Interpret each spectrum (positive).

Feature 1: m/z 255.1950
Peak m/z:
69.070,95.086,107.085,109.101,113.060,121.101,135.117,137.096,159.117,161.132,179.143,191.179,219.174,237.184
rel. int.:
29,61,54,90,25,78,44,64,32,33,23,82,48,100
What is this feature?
Composition C15H27O3+; not identified further. RT = 143 s.
Peak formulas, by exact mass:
  237.184 C15H25O2+ (loss of H2O)
  219.174 C15H23O+ (loss of 2 H2O)
  191.179 C14H23+ (loss of CH2O2 + H2O)
  179.143 C12H19O+ (loss of C3H8O2)
  161.132 C12H17+ (loss of C3H10O3)
  159.117 C12H15+ (loss of C3H12O3)
  137.096 C9H13O+
  135.117 C10H15+
  121.101 C9H13+
  113.060 C6H9O2+
  109.101 C8H13+
  107.085 C8H11+
  95.086 C7H11+
  69.070 C5H9+

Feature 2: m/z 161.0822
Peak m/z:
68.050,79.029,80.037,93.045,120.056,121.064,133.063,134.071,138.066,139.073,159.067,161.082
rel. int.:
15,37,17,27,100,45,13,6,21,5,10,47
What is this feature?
Composition C8H9N4+; not identified further. RT = 195 s.
Peak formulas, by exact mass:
  161.082 C8H9N4+ (precursor)
  134.071 C7H8N3+ (loss of HCN)
  133.063 C7H7N3+•
  121.064 C6H7N3+•
  120.056 C6H6N3+ (loss of C2H3N)
  93.045 C5H5N2+ (loss of C3H4N2)
  80.037 C4H4N2+•
  79.029 C4H3N2+ (loss of C4H6N2)
  68.050 C4H6N+ (loss of C4H3N3)

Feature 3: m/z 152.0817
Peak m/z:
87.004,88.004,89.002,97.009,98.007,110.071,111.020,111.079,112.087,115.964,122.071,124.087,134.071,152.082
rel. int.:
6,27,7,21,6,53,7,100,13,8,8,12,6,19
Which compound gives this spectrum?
Composition C7H10N3O+; not identified further. RT = 158 s.
Peak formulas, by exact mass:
  152.082 C7H10N3O+ (precursor)
  134.071 C7H8N3+ (loss of H2O)
  124.087 C6H10N3+ (loss of CO)
  122.071 C6H8N3+ (loss of CH2O)
  110.071 C5H8N3+ (loss of C2H2O)

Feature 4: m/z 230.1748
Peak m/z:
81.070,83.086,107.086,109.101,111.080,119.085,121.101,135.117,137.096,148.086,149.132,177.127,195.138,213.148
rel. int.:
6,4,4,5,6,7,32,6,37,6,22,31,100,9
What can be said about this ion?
Likely formula C12H20O3 ([M+NH4]+, ion C12H24NO3+). Class: Lactones. RT = 133 s.
Peak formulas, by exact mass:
  213.148 C12H21O3+ (loss of NH3)
  195.138 C12H19O2+ (loss of H2O + NH3)
  177.127 C12H17O+ (loss of 2 H2O + NH3)
  149.132 C11H17+ (loss of CH7NO3)
  137.096 C9H13O+ (loss of C3H11NO2)
  135.117 C10H15+ (loss of C2H9NO3)
  121.101 C9H13+
  119.085 C9H11+
  111.080 C7H11O+
  109.101 C8H13+
  107.086 C8H11+
  83.086 C6H11+
  81.070 C6H9+

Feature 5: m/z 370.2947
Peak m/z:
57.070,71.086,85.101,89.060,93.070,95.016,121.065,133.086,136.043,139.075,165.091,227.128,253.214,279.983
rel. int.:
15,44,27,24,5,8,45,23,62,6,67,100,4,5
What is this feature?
Likely formula C21H36O4 ([M+NH4]+, ion C21H40NO4+). RT = 158 s.
Peak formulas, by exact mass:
  227.128 C12H19O4+
  165.091 C10H13O2+
  139.075 C8H11O2+
  121.065 C8H9O+
  93.070 C7H9+
  85.101 C6H13+
  71.086 C5H11+
  57.070 C4H9+
Ranked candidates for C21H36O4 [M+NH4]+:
  CCCCCCC(C)(C)c1ccc(OCCOCCOCCO)cc1 (0.29)
  something else (0.71)

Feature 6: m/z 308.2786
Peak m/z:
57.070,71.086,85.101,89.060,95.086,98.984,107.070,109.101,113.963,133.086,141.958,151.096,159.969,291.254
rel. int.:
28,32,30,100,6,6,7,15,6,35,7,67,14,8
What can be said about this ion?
Likely formula C16H34O4 ([M+NH4]+, ion C16H38NO4+). RT = 153 s.
Peak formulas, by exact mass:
  291.254 C16H35O4+ (loss of NH3)
  151.096 C6H15O4+
  109.101 C8H13+
  107.070 C4H11O3+
  95.086 C7H11+
  85.101 C6H13+
  71.086 C5H11+
  57.070 C4H9+
Ranked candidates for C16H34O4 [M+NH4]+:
  2-[2-(2-decoxyethoxy)ethoxy]ethanol, CCCCCCCCCCOCCOCCOCCO (0.49)
  2-[2-[2-(8-methylnonoxy)ethoxy]ethoxy]ethanol, CC(C)CCCCCCCOCCOCCOCCO (0.14)
  2-[2-[2-(3-methylnonoxy)ethoxy]ethoxy]ethanol, CCCCCCC(C)CCOCCOCCOCCO (0.06)
  2-[2-[2-(7-methylnonoxy)ethoxy]ethoxy]ethanol, CCC(C)CCCCCCOCCOCCOCCO (0.04)
  something else (0.27)

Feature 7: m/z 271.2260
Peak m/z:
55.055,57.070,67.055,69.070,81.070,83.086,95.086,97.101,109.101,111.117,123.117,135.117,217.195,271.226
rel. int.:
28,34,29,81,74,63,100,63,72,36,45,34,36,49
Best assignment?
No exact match. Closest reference: FA 18:2;O ([M+H]+ 297.2424), shifted by -26.0157 (-C2H2). So [M+H]+ of C16H30O3. Most simply C2H2 fewer, position undetermined. Treat the relationship as a lead only. RT = 151 s.
Peak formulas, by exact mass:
  271.226 C16H31O3+ (precursor)
  217.195 C16H25+ (loss of 3 H2O)
  135.117 C10H15+
  123.117 C9H15+
  111.117 C8H15+
  109.101 C8H13+
  97.101 C7H13+
  95.086 C7H11+
  83.086 C6H11+
  81.070 C6H9+
  69.070 C5H9+
  67.055 C5H7+
  57.070 C4H9+
  55.055 C4H7+

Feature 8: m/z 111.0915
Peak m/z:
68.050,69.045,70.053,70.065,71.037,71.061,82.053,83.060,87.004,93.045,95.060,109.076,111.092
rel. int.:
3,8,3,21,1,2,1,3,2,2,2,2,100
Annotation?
Composition C6H11N2+; not identified further. RT = 180 s.
Peak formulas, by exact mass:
  111.092 C6H11N2+ (precursor)
  95.060 C5H7N2+ (loss of CH4)
  83.060 C4H7N2+ (loss of C2H4)
  71.061 C3H7N2+ (loss of C3H4)
  70.065 C4H8N+ (loss of C2H3N)
  69.045 C3H5N2+ (loss of C3H6)
  68.050 C4H6N+ (loss of C2H5N)

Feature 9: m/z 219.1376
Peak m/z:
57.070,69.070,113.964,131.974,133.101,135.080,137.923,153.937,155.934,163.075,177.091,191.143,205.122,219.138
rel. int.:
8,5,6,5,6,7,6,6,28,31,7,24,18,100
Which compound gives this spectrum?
Composition C14H19O2+; not identified further. RT = 142 s.
Peak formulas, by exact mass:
  219.138 C14H19O2+ (precursor)
  205.122 C13H17O2+ (loss of CH2)
  191.143 C13H19O+ (loss of CO)
  177.091 C11H13O2+ (loss of C3H6)
  163.075 C10H11O2+ (loss of C4H8)
  135.080 C9H11O+ (loss of C5H8O)
  133.101 C10H13+ (loss of C4H6O2)
  69.070 C5H9+
  57.070 C4H9+

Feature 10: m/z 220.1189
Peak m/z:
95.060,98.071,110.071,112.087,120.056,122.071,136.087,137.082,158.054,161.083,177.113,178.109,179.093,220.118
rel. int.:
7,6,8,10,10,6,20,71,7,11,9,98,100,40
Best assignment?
Composition C10H14N5O+; not identified further. RT = 171 s.
Peak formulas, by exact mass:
  220.118 C10H14N5O+ (precursor)
  179.093 C8H11N4O+ (loss of C2H3N)
  178.109 C8H12N5+ (loss of C2H2O)
  161.083 C8H9N4+ (loss of C2H5NO)
  137.082 C6H9N4+ (loss of C4H5NO)
  136.087 C7H10N3+ (loss of C3H4N2O)
  122.071 C6H8N3+ (loss of C4H6N2O)
  120.056 C6H6N3+
  112.087 C5H10N3+
  110.071 C5H8N3+
  98.071 C4H8N3+
  95.060 C5H7N2+

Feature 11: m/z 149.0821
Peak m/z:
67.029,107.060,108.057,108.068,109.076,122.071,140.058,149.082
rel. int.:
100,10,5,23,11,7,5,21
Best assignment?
Composition C7H9N4+; not identified further. RT = 161 s.
Peak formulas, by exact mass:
  149.082 C7H9N4+ (precursor)
  122.071 C6H8N3+ (loss of HCN)
  109.076 C6H9N2+ (loss of CN2)
  108.068 C6H8N2+•
  108.057 C5H6N3+ (loss of C2H3N)
  107.060 C6H7N2+ (loss of CH2N2)
  67.029 C3H3N2+ (loss of C4H6N2)

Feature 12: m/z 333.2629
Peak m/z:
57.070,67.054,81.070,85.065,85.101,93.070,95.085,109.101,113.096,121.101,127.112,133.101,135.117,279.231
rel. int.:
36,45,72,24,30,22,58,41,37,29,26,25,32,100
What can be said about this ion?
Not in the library, but it fragments like FA 18:1;O2 offset by +18.0106 = +H2O. That gives C18H37O5+. Suggests water added: a hydrated form, or a less dehydrated ion of the same compound. The formula is firmer than the structure. RT = 140 s.
Peak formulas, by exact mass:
  279.231 C18H31O2+ (loss of 3 H2O)
  135.117 C10H15+
  133.101 C10H13+
  127.112 C8H15O+
  121.101 C9H13+
  113.096 C7H13O+
  109.101 C8H13+
  95.085 C7H11+
  93.070 C7H9+
  85.101 C6H13+
  85.065 C5H9O+
  81.070 C6H9+
  67.054 C5H7+
  57.070 C4H9+

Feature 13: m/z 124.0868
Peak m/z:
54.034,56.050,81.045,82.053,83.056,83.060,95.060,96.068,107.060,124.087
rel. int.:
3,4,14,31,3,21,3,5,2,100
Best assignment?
Composition C6H10N3+; not identified further. RT = 166 s.
Peak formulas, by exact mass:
  124.087 C6H10N3+ (precursor)
  107.060 C6H7N2+ (loss of NH3)
  95.060 C5H7N2+ (loss of CH3N)
  83.060 C4H7N2+ (loss of C2H3N)
  81.045 C4H5N2+ (loss of C2H5N)
  56.050 C3H6N+ (loss of C3H4N2)
  54.034 C3H4N+ (loss of C3H6N2)

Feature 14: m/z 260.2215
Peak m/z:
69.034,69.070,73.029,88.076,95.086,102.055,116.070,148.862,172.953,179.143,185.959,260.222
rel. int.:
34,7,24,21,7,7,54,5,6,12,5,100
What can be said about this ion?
Best ion formula, uncertain: C14H30NO3+. RT = 133 s.
Peak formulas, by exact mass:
  260.222 C14H30NO3+ (precursor)
  179.143 C12H19O+ (loss of C2H11NO2)
  116.070 C5H10NO2+
  102.055 C4H8NO2+
  95.086 C7H11+
  88.076 C4H10NO+
  73.029 C3H5O2+
  69.070 C5H9+
  69.034 C4H5O+

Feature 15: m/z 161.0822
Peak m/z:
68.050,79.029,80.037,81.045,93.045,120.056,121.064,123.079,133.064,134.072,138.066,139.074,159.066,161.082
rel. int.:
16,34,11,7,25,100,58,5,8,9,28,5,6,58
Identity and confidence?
Composition C8H9N4+; not identified further. RT = 168 s.
Peak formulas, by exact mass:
  161.082 C8H9N4+ (precursor)
  134.072 C7H8N3+ (loss of HCN)
  121.064 C6H7N3+•
  120.056 C6H6N3+ (loss of C2H3N)
  93.045 C5H5N2+ (loss of C3H4N2)
  81.045 C4H5N2+ (loss of C4H4N2)
  80.037 C4H4N2+•
  79.029 C4H3N2+ (loss of C4H6N2)
  68.050 C4H6N+ (loss of C4H3N3)

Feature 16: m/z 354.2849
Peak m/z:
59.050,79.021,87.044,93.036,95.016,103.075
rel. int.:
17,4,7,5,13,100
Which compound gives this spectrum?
Likely formula C17H36O6 ([M+NH4]+, ion C17H40NO6+). RT = 160 s.
Peak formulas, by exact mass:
  103.075 C5H11O2+
  87.044 C4H7O2+
  59.050 C3H7O+
Ranked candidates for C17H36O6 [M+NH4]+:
  CCCCOCCOCCOCOCCOCCOCCCC (0.24)
  something else (0.76)

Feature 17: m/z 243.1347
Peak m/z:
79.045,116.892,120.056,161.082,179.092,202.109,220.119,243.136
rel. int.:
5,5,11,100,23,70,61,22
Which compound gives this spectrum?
Composition C12H15N6+; not identified further. Another ion of the same compound would help confirm this. RT = 167 s.
Peak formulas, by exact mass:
  243.136 C12H15N6+ (precursor)
  202.109 C10H12N5+ (loss of C2H3N)
  161.082 C8H9N4+ (loss of C4H6N2)
  120.056 C6H6N3+

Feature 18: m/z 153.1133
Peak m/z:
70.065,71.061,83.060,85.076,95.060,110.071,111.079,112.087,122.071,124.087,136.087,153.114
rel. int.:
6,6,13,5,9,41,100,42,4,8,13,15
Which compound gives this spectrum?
Composition C7H13N4+; not identified further. RT = 172 s.
Peak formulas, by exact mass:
  153.114 C7H13N4+ (precursor)
  136.087 C7H10N3+ (loss of NH3)
  124.087 C6H10N3+ (loss of CH3N)
  122.071 C6H8N3+ (loss of CH5N)
  112.087 C5H10N3+ (loss of C2H3N)
  110.071 C5H8N3+ (loss of C2H5N)
  95.060 C5H7N2+ (loss of C2H6N2)
  85.076 C4H9N2+ (loss of C3H4N2)
  83.060 C4H7N2+ (loss of C3H6N2)
  71.061 C3H7N2+ (loss of C4H6N2)
  70.065 C4H8N+ (loss of C3H5N3)

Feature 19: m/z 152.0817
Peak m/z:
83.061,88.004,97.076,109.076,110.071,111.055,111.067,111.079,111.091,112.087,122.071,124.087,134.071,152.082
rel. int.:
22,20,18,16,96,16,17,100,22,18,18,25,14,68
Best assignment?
Composition C7H10N3O+; not identified further. RT = 178 s.
Peak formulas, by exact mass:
  152.082 C7H10N3O+ (precursor)
  134.071 C7H8N3+ (loss of H2O)
  124.087 C6H10N3+ (loss of CO)
  122.071 C6H8N3+ (loss of CH2O)
  111.055 C5H7N2O+ (loss of C2H3N)
  110.071 C5H8N3+ (loss of C2H2O)
  109.076 C6H9N2+ (loss of HNCO)
  97.076 C5H9N2+ (loss of C2HNO)
  83.061 C4H7N2+ (loss of C3H3NO)

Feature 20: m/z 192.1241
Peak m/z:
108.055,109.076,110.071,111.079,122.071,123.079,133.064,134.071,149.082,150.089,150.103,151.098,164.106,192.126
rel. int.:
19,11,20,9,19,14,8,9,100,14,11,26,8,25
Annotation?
Composition C9H14N5+; not identified further. RT = 163 s.
Peak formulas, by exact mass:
  192.126 C9H14N5+ (precursor)
  151.098 C7H11N4+ (loss of C2H3N)
  150.103 C8H12N3+ (loss of CH2N2)
  149.082 C7H9N4+ (loss of C2H5N)
  134.071 C7H8N3+ (loss of C2H6N2)
  123.079 C6H9N3+•
  122.071 C6H8N3+ (loss of C3H6N2)
  110.071 C5H8N3+ (loss of C4H6N2)
  109.076 C6H9N2+ (loss of C3H5N3)
  108.055 C5H6N3+ (loss of C4H8N2)

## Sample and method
Instrument: Q Exactive
Run type: blank
Method: C18 RP-UHPLC Q Exactive positive
Title: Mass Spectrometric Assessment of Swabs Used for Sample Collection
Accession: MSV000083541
